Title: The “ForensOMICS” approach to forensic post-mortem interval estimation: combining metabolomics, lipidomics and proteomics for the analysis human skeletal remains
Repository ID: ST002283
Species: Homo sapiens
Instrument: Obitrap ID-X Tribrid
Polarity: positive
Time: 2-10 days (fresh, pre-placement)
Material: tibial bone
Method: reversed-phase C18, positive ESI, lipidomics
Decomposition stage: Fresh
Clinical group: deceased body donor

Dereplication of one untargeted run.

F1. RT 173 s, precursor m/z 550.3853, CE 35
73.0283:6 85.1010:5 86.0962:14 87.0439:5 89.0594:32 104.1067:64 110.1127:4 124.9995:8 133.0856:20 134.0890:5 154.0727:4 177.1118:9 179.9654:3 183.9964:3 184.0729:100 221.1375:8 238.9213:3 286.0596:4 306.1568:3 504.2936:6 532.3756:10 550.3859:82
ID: Lipid LPC 20:1 (C28H56NO7P, [M+H]+); chains and positions are not fixed.
Assigned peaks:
73.0283: C3H5O2+
85.1010: C6H13+
86.0962: C5H12N+
87.0439: C4H7O2+
104.1067: C5H14NO+
124.9995: C2H6O4P+
184.0729: C5H15NO4P+
532.3756: C28H55NO6P+ (H2O lost)
550.3859: C28H57NO7P+ precursor

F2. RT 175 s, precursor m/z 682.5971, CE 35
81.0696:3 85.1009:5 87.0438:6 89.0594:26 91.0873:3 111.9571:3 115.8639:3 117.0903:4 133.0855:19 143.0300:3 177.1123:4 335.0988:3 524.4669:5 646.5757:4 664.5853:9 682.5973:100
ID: Composition C41H80NO6+; not identified further.
Assigned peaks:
81.0696: C6H9+
85.1009: C6H13+
87.0438: C4H7O2+
117.0903: C6H13O2+
524.4669: C32H62NO4+
646.5757: C41H76NO4+ (2 H2O lost)
664.5853: C41H78NO5+ (H2O lost)
682.5973: C41H80NO6+ precursor

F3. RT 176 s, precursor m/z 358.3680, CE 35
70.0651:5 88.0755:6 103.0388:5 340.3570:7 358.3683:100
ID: Composition C22H48NO2+; not identified further.
Possible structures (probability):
Butyl stearate, CCCCCCCCCCCCCCCCCC(=O)OCCCC as [M+NH4]+ (30%)
1-(methylamino)-3-octadecoxypropan-2-ol, CCCCCCCCCCCCCCCCCCOCC(O)CNC as [M+H]+ (3%)
none of these (67%)
Assigned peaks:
70.0651: C4H8N+
88.0755: C4H10NO+
340.3570: C22H46NO+ (H2O lost)
358.3683: C22H48NO2+ precursor

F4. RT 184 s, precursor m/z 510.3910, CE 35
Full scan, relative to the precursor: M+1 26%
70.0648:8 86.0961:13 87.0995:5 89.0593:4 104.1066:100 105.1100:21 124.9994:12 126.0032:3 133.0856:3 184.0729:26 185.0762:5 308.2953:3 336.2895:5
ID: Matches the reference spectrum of LPC O-18:0: C26H56NO6P, ion [M+H]+.
Assigned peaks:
86.0961: C5H12N+
104.1066: C5H14NO+
124.9994: C2H6O4P+
184.0729: C5H15NO4P+

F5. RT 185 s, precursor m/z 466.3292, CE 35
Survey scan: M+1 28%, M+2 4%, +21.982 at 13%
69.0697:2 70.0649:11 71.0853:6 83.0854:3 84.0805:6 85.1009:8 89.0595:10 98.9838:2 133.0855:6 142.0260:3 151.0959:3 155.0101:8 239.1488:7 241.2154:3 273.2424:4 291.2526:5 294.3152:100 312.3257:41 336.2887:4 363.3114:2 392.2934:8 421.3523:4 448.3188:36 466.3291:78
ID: Likely formula C23H48NO6P ([M+H]+, ion C23H49NO6P+).
Assigned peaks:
70.0649: C4H8N+
71.0853: C5H11+
84.0805: C5H10N+
85.1009: C6H13+
155.0101: C3H8O5P+
273.2424: C16H33O3+
294.3152: C20H40N+
312.3257: C20H42NO+
448.3188: C23H47NO5P+ (H2O lost)
466.3291: C23H49NO6P+ precursor

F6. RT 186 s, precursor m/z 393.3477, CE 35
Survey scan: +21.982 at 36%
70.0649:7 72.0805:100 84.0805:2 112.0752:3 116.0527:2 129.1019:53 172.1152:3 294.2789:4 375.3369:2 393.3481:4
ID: Not annotated.

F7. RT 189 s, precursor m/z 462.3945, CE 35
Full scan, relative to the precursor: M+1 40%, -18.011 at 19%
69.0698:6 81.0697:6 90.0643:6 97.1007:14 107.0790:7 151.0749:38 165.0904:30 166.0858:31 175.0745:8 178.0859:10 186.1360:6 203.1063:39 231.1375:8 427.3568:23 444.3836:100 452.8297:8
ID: Tentative composition C29H52NO3+.
Assigned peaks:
69.0698: C5H9+
81.0697: C6H9+
97.1007: C7H13+
151.0749: C9H11O2+
165.0904: C10H13O2+
166.0858: C9H12NO2+
175.0745: C11H11O2+
178.0859: C10H12NO2+
203.1063: C13H15O2+
231.1375: C15H19O2+
427.3568: C29H47O2+ (H2O + NH3 lost)
444.3836: C29H50NO2+ (H2O lost)

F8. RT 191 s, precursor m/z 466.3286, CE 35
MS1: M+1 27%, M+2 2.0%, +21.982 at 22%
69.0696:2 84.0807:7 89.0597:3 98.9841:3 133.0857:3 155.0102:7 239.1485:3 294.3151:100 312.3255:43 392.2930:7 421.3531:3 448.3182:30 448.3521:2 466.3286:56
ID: Likely formula C23H48NO6P ([M+H]+, ion C23H49NO6P+). Likely class: Glycerophospholipids.
Assigned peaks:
84.0807: C5H10N+
155.0102: C3H8O5P+
294.3151: C20H40N+
312.3255: C20H42NO+
448.3182: C23H47NO5P+ (H2O lost)
466.3286: C23H49NO6P+ precursor

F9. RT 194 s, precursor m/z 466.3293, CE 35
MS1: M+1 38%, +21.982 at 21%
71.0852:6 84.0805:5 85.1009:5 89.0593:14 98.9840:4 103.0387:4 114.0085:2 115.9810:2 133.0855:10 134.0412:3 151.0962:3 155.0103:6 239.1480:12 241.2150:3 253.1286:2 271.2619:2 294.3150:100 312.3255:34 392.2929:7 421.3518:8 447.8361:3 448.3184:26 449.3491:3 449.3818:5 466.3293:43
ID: Likely formula C23H48NO6P ([M+H]+, ion C23H49NO6P+). Likely class: Glycerophospholipids.
Assigned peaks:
71.0852: C5H11+
84.0805: C5H10N+
85.1009: C6H13+
98.9840: H4O4P+
103.0387: C4H7O3+
155.0103: C3H8O5P+
294.3150: C20H40N+
312.3255: C20H42NO+
448.3184: C23H47NO5P+ (H2O lost)
466.3293: C23H49NO6P+ precursor

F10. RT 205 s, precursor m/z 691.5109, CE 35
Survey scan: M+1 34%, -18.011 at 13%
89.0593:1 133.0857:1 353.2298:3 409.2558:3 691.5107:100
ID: Likely formula C39H72O8 ([M+Na]+, ion C39H72NaO8+).

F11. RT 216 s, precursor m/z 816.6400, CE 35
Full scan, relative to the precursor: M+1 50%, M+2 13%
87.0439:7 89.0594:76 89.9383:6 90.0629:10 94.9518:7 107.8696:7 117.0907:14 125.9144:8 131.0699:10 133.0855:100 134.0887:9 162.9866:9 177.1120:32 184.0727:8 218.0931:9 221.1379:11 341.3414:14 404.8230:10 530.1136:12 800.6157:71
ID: Likely formula C42H86O13 ([M+NH4]+, ion C42H90NO13+). Likely class: Organooxygen compounds.
Possible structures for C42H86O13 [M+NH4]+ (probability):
CCCCCCCCCCCCCCCCCCOCCOCCOCCOCCOCCOCCOCCOCCOCCOCCOCCOCCO (50%)
CCCCCCCCC(CCCCCCCC)COCCOCCOCCOCCOCCOCCOCCOCCOCCOCCOCCOCCO (3%)
none of these (47%)
Assigned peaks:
87.0439: C4H7O2+
89.0594: C4H9O2+
117.0907: C6H13O2+
131.0699: C6H11O3+
162.9866: C4H3O7+
177.1120: C8H17O4+
221.1379: C10H21O5+
341.3414: C22H45O2+

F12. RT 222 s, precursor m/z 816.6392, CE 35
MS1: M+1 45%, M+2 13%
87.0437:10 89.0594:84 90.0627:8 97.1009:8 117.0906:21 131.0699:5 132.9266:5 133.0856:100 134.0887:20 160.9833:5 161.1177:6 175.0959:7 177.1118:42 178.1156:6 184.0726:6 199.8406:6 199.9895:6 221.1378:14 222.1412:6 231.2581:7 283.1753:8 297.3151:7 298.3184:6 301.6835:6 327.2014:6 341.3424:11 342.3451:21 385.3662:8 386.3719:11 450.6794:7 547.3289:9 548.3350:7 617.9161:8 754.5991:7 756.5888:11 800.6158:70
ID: Likely formula C42H86O13 ([M+NH4]+, ion C42H90NO13+). Likely class: Organooxygen compounds.
Possible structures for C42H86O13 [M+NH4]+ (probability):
CCCCCCCCCCCCCCCCCCOCCOCCOCCOCCOCCOCCOCCOCCOCCOCCOCCOCCO (50%)
CCCCCCCCC(CCCCCCCC)COCCOCCOCCOCCOCCOCCOCCOCCOCCOCCOCCOCCO (3%)
none of these (47%)
Assigned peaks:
87.0437: C4H7O2+
89.0594: C4H9O2+
97.1009: C7H13+
117.0906: C6H13O2+
131.0699: C6H11O3+
161.1177: C8H17O3+
175.0959: C8H15O4+
177.1118: C8H17O4+
221.1378: C10H21O5+
283.1753: C12H27O7+
297.3151: C20H41O+
327.2014: C14H31O8+
385.3662: C24H49O3+
547.3289: C24H51O13+
754.5991: C40H84NO11+ (C2H6O2 lost)

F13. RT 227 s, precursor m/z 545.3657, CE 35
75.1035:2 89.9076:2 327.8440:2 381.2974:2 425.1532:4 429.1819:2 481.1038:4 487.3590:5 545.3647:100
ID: No annotation.

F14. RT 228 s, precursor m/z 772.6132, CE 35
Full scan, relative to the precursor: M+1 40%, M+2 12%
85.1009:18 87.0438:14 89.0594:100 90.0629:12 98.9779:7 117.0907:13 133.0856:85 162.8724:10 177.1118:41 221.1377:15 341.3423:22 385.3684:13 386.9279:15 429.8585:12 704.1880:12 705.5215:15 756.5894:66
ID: Likely formula C40H82O12 ([M+NH4]+, ion C40H86NO12+).
Possible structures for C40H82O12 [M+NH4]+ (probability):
CCCCCCCCCCCCCCCCCCOCCOCCOCCOCCOCCOCCOCCOCCOCCOCCOCCO (49%)
none of these (51%)
Assigned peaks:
85.1009: C6H13+
87.0438: C4H7O2+
89.0594: C4H9O2+
117.0907: C6H13O2+
177.1118: C8H17O4+
221.1377: C10H21O5+
385.3684: C27H47N+•

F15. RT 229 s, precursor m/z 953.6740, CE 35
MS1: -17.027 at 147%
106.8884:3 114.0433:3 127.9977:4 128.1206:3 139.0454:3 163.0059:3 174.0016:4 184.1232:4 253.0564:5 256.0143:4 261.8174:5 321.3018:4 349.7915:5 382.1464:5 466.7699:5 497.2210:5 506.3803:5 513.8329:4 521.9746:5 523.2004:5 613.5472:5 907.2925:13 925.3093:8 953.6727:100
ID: Not annotated.

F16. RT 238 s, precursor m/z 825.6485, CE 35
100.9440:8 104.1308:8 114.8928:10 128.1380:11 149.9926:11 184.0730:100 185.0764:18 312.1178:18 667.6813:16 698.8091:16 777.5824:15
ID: Unknown.

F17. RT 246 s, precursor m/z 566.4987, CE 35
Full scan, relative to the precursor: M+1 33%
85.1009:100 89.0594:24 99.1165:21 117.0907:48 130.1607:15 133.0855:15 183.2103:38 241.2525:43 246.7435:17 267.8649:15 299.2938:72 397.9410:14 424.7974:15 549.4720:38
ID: Likely formula C31H64O7 ([M+NH4]+, ion C31H68NO7+). Likely class: Organooxygen compounds.
Possible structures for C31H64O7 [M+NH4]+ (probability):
CCCCCCCCCCCCCOCC(C)OCC(C)OCC(C)OCC(C)OCC(C)OCC(C)O (in silico) (18%)
none of these (82%)
Assigned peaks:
85.1009: C6H13+
99.1165: C7H15+
117.0907: C6H13O2+
183.2103: C13H27+
241.2525: C16H33O+
299.2938: C19H39O2+
549.4720: C31H65O7+ (NH3 lost)

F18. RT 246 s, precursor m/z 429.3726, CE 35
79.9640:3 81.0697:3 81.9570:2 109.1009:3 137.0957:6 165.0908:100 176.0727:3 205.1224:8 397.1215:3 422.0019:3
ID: Composition C29H49O2+; not identified further.
Assigned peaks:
137.0957: C9H13O+
165.0908: C10H13O2+
205.1224: C13H17O2+
